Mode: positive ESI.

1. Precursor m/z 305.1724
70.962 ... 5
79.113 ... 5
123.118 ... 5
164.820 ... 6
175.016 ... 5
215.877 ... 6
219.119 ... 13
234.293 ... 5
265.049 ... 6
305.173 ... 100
No confident match or formula. RT = 31.8 min

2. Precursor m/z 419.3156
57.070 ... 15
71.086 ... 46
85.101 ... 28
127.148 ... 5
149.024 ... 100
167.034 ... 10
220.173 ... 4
The ion is best explained as C26H43O4+. RT = 30.6 min.
Peak assignments: 57.070 = C4H9+; 71.086 = C5H11+; 85.101 = C6H13+; 127.148 = C9H19+; 149.024 = C8H5O3+; 167.034 = C8H7O4+

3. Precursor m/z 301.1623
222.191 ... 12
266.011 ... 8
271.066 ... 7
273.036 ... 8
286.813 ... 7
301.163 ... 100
No confident match or formula. RT = 32.0 min

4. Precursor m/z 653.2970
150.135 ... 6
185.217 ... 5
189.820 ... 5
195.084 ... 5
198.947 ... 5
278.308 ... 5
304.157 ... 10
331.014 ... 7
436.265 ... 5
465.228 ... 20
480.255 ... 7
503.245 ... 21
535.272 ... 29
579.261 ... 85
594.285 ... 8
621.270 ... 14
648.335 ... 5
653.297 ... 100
Likely formula C37H40N4O7 ([M+H]+, ion C37H41N4O7+). Likely class: Tetrapyrroles and derivatives. (p = 0.92). RT = 28.4 min.
Chance of each structure for C37H40N4O7 [M+H]+: 0.30 C=Cc1c(C)c2cc3nc(c4c5nc(cc6[nH]c(cc1[nH]2)c(C)c6CC)C(C)=C5C(=O)OC4(OC)C(=O)OC)C(CCC(=O)OC)C3C; 0.24 C=Cc1c2[nH]c(c1C)C=C1N=C(C(=C(O)C(=O)OC)C3=NC(=CC4=NC(=C2)C(C)=C4CC)C(C)=C3C(=O)OC)C(CCC(=O)OC)C1C; 0.03 CCC1=C(C=O)c2cc3[nH]c(cc4nc(c5c6[nH]c(cc1n2)c(C)c6C(=O)C5(OC)C(=O)OC)C(CCC(=O)OC)C4C)c(C)c3CC (in silico); 0.43 none of these
Peak assignments: 304.157 = C20H20N2O+•; 480.255 = C32H34NO3+; 535.272 = C33H35N4O3+; 579.261 = C34H35N4O5+ loss of C3H6O2; 621.270 = C36H37N4O6+ loss of CH4O; 653.297 = precursor

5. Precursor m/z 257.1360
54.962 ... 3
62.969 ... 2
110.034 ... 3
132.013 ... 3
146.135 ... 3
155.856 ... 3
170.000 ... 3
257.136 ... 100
Unassigned. RT = 31.9 min

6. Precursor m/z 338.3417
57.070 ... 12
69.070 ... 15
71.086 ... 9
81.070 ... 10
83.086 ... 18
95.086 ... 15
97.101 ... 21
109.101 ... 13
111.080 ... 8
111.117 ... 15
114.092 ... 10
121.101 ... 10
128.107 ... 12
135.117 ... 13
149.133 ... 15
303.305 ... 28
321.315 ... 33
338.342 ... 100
Lipid FA 22:1 amide (C22H43NO, [M+H]+), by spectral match. (fatty acid amide). RT = 28.7 min.
Peak assignments: 57.070 = C4H9+; 69.070 = C5H9+; 71.086 = C5H11+; 81.070 = C6H9+; 83.086 = C6H11+; 95.086 = C7H11+; 97.101 = C7H13+; 109.101 = C8H13+; 111.080 = C7H11O+; 111.117 = C8H15+; 114.092 = C6H12NO+; 128.107 = C7H14NO+; 135.117 = C10H15+; 149.133 = C11H17+; 303.305 = C22H39+ loss of H2O + NH3; 321.315 = C22H41O+ loss of NH3; 338.342 = precursor

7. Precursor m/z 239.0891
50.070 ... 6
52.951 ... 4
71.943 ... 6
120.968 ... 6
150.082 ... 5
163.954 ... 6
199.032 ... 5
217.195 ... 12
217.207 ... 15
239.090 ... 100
Unassigned. RT = 30.5 min

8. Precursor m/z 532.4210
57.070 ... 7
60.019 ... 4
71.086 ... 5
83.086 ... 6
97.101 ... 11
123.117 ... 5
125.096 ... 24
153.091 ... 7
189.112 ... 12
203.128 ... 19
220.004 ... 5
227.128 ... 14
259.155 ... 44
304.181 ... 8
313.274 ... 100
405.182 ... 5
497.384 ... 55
Likely formula C29H54O7 ([M+NH4]+, ion C29H58NO7+). Likely class: Glycerolipids. (p = 0.98). RT = 28.6 min.
Chance of each structure for C29H54O7 [M+NH4]+: 0.05 CCCCCCCCCCCCCCCC(=O)OCC(CO)OC(=O)CCCCCCCC(=O)OC (in silico); 0.05 CCCCCCCCCCCCCCCC(=O)OC(CO)COC(=O)CCCCCCCC(=O)OC (in silico); 0.90 none of these
Peak assignments: 57.070 = C4H9+; 71.086 = C5H11+; 83.086 = C6H11+; 97.101 = C7H13+; 123.117 = C9H15+; 125.096 = C8H13O+; 153.091 = C9H13O2+; 189.112 = C9H17O4+; 203.128 = C10H19O4+; 227.128 = C12H19O4+; 259.155 = C13H23O5+; 313.274 = C19H37O3+; 497.384 = C29H53O6+ loss of H2O + NH3

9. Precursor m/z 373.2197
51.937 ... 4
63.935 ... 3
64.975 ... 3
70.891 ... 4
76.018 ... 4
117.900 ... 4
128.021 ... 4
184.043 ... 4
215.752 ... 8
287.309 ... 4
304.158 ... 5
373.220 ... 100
No confident match or formula. RT = 30.4 min

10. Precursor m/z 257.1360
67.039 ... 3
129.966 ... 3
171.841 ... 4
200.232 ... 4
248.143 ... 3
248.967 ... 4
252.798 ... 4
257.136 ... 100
Not annotated. RT = 26.9 min

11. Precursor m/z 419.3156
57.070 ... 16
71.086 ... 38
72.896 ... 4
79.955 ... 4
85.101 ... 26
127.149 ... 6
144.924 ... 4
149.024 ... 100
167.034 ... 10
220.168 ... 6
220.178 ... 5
Level 4: C26H43O4+. RT = 29.2 min.
Peak assignments: 57.070 = C4H9+; 71.086 = C5H11+; 85.101 = C6H13+; 127.149 = C9H19+; 149.024 = C8H5O3+; 167.034 = C8H7O4+

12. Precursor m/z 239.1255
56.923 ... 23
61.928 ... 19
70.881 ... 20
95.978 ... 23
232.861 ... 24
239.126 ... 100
No confident match or formula. RT = 29.1 min

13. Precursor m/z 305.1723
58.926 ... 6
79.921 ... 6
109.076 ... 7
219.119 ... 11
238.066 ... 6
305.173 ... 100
Unassigned. RT = 30.3 min

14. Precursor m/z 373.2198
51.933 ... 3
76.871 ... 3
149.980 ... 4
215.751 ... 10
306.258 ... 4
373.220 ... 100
No confident match or formula. RT = 30.7 min

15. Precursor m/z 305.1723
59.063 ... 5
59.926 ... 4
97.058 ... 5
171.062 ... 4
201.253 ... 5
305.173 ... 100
Unassigned. RT = 27.5 min

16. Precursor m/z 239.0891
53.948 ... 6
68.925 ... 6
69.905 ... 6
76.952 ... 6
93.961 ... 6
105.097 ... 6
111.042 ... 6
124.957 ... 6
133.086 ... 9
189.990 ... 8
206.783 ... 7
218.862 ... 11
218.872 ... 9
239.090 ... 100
Unknown. RT = 29.0 min

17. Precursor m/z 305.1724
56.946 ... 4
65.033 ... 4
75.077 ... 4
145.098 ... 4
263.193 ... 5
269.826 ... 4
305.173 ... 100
Unknown. RT = 28.5 min

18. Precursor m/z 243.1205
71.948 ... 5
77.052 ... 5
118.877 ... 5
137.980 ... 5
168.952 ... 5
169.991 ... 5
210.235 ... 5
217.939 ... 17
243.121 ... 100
Unassigned. RT = 29.5 min

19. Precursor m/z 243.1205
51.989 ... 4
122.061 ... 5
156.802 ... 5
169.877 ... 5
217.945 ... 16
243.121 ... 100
Unknown. RT = 31.7 min

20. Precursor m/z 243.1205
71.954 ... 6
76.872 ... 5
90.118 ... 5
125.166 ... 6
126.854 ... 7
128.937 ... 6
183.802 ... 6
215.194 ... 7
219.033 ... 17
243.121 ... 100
No annotation. RT = 31.0 min

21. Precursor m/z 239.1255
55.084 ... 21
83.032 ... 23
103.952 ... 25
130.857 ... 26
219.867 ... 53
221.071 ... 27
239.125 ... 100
Not annotated. RT = 31.1 min

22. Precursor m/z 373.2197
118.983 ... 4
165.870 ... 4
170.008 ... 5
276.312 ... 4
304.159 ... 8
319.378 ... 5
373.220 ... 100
Not annotated. RT = 27.5 min

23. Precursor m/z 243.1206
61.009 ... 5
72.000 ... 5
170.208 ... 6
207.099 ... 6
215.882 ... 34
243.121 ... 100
Unknown. RT = 28.8 min

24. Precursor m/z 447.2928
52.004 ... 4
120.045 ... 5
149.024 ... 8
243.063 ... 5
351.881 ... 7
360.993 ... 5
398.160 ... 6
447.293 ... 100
Not annotated. RT = 27.5 min

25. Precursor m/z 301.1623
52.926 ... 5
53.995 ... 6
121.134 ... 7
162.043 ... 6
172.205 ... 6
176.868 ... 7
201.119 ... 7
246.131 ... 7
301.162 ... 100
No annotation. RT = 27.9 min

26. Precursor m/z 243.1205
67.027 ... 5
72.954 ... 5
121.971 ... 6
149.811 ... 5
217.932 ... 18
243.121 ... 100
Unknown. RT = 28.1 min

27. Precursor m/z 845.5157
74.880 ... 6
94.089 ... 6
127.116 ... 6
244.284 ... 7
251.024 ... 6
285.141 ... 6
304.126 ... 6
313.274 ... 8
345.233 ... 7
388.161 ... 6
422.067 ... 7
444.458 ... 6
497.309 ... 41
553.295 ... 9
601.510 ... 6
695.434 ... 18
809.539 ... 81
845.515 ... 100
Unknown. RT = 28.0 min

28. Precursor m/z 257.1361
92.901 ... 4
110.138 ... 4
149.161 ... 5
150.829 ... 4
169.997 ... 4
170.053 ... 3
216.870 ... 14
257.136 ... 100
Unknown. RT = 27.9 min

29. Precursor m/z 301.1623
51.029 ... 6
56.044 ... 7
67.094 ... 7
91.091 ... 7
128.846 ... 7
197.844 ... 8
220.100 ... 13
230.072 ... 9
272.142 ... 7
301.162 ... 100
Unassigned. RT = 31.6 min

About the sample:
Source given for the study: environmental samples
Study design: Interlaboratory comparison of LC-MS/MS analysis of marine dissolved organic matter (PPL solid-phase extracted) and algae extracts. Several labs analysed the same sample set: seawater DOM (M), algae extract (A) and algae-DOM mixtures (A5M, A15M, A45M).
Material: algae extract
Extract: PPL solid-phase extraction
Method: laboratory 24
Dataset: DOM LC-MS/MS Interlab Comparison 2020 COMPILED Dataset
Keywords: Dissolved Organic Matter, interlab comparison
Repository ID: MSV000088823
